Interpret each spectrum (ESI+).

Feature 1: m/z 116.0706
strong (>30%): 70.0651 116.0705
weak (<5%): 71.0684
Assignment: [M+H]+ of C5H9NO2: Proline, O=C(O)C1CCCN1. RT = 0.3 min.
Fragment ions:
  116.0705: C5H10NO2+ precursor
  70.0651: C4H8N+ pyrrolinium (proline/pyrrolidine immonium)
Chance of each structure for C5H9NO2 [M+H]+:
  Proline, O=C(O)C1CCCN1, p=91%
  none of these, p=9%

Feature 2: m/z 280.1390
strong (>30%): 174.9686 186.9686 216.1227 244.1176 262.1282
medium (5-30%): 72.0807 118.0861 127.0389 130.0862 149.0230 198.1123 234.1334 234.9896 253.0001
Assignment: C11H22NO7+; most likely C11H21NO7 as [M+H]+. No structure assigned. RT = 0.4 min.
Fragment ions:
  262.1282: C11H20NO6+ loss of H2O
  244.1176: C11H18NO5+ loss of 2 H2O
  234.1334: C10H20NO5+ loss of CH2O2
  216.1227: C10H18NO4+ loss of CH2O2 + H2O
  198.1123: C10H16NO3+ loss of CH6O4
  149.0230: C8H5O3+ loss of C3H17NO4
  130.0862: C6H12NO2+ loss of C5H10O5
  127.0389: C6H7O3+ loss of C5H15NO4
  118.0861: C5H12NO2+ loss of C6H10O5
  72.0807: C4H10N+
Chance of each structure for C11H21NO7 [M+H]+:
  N-(1-Deoxy-1-fructosyl)valine, CC(C)C(NCC1(O)OC(CO)C(O)C1O)C(=O)O, p=15%
  CC(C)C(NCC(=O)C(O)C(O)C(O)CO)C(=O)O, p=8%
  N-(1-deoxy-fructopyranos-1-yl)-valine betaine, CC(C)C(NCC1(O)OCC(O)C(O)C1O)C(=O)O, p=7%
  none of these, p=70%

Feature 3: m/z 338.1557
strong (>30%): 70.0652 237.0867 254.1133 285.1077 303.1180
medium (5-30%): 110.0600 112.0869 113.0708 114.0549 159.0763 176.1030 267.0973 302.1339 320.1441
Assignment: C12H24N3O8+; most likely C12H23N3O8 as [M+H]+. No structure assigned. RT = 0.3 min.
Fragment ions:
  320.1441: C12H22N3O7+ loss of H2O
  303.1180: C12H19N2O7+ loss of H2O + NH3
  302.1339: C12H20N3O6+ loss of 2 H2O
  285.1077: C12H17N2O6+ loss of 2 H2O + NH3
  267.0973: C12H15N2O5+ loss of H9NO3
  254.1133: C11H16N3O4+ loss of CH8O4
  237.0867: C11H13N2O4+ loss of CH11NO4
  176.1030: C6H14N3O3+ loss of C6H10O5
  159.0763: C6H11N2O3+ loss of C6H13NO5
  114.0549: C5H8NO2+
  113.0708: C5H9N2O+
  112.0869: C5H10N3+
  110.0600: C6H8NO+
  70.0652: C4H8N+
Chance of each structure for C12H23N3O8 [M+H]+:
  NC(=O)NCCCC(NCC(=O)C(O)C(O)C(O)CO)C(=O)O (in silico), p=12%
  NC(=O)NCCCC(NCC1(O)OC(CO)C(O)C1O)C(=O)O (in silico), p=3%
  none of these, p=85%

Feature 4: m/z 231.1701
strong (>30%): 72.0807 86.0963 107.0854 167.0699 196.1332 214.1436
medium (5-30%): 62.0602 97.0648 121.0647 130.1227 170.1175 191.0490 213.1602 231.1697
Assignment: Tentative composition C11H23N2O3+. RT = 0.9 min.
Fragment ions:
  231.1697: C11H23N2O3+ precursor
  214.1436: C11H20NO3+ loss of NH3
  213.1602: C11H21N2O2+ loss of H2O
  196.1332: C11H18NO2+ loss of H2O + NH3
  170.1175: C9H16NO2+ loss of C2H7NO
  130.1227: C7H16NO+ loss of C4H7NO2
  121.0647: C8H9O+ loss of C3H14N2O2
  107.0854: C8H11+ loss of C3H12N2O3
  97.0648: C6H9O+ loss of C5H14N2O2
  86.0963: C5H12N+ loss of C6H11NO3
  72.0807: C4H10N+ loss of C7H13NO3
  62.0602: C2H8NO+ loss of C9H15NO2
Chance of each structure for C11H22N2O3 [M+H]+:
  N'-(2-hydroxyethyl)nonanediamide, NC(=O)CCCCCCCC(=O)NCCO, p=9%
  NCCCCNC(=O)CCCCCC(=O)O (in silico), p=5%
  none of these, p=86%

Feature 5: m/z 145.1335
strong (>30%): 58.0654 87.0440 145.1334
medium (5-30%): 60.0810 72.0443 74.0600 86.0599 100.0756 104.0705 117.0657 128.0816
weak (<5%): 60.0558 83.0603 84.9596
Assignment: Composition C7H17N2O+; not identified further. RT = 0.3 min.
Fragment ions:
  145.1334: C7H17N2O+ precursor
  100.0756: C5H10NO+ loss of C2H7N
  86.0599: C4H8NO+ loss of C3H9N
  83.0603: C4H7N2+ loss of C3H10O
  74.0600: C3H8NO+ loss of C4H9N
  72.0443: C3H6NO+ loss of C4H11N
  60.0810: C3H10N+ loss of C4H7NO
  58.0654: C3H8N+ loss of C4H9NO

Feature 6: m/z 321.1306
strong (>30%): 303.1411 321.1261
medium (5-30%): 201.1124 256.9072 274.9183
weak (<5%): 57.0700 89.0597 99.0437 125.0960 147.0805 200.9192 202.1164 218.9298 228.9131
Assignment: Unknown. RT = 1.0 min

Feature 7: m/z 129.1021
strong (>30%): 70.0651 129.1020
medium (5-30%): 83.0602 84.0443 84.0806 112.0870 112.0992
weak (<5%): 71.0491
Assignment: Composition C6H13N2O+; not identified further. RT = 0.3 min.
Fragment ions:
  129.1020: C6H13N2O+ precursor
  84.0806: C5H10N+ loss of CH3NO
  84.0443: C4H6NO+ loss of C2H7N
  83.0602: C4H7N2+ loss of C2H6O
  71.0491: C4H7O+ loss of C2H6N2
  70.0651: C4H8N+ loss of C2H5NO

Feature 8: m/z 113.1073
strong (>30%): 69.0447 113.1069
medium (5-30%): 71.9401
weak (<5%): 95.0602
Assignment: C6H13N2+; most likely C6H12N2 as [M+H]+. No structure assigned. RT = 0.2 min.
Fragment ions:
  113.1069: C6H13N2+ precursor
  69.0447: C3H5N2+ loss of C3H8

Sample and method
Source given for the study: built environment
MS platform: Q Exactive
Preparation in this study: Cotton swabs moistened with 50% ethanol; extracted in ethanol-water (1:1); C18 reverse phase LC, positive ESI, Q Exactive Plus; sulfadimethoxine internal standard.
Method: C18 positive ESI Q Exactive Plus
Extract: 50% ethanol
Setting: office building
Material: plastic surface swab
Surface location: buildingMap
Data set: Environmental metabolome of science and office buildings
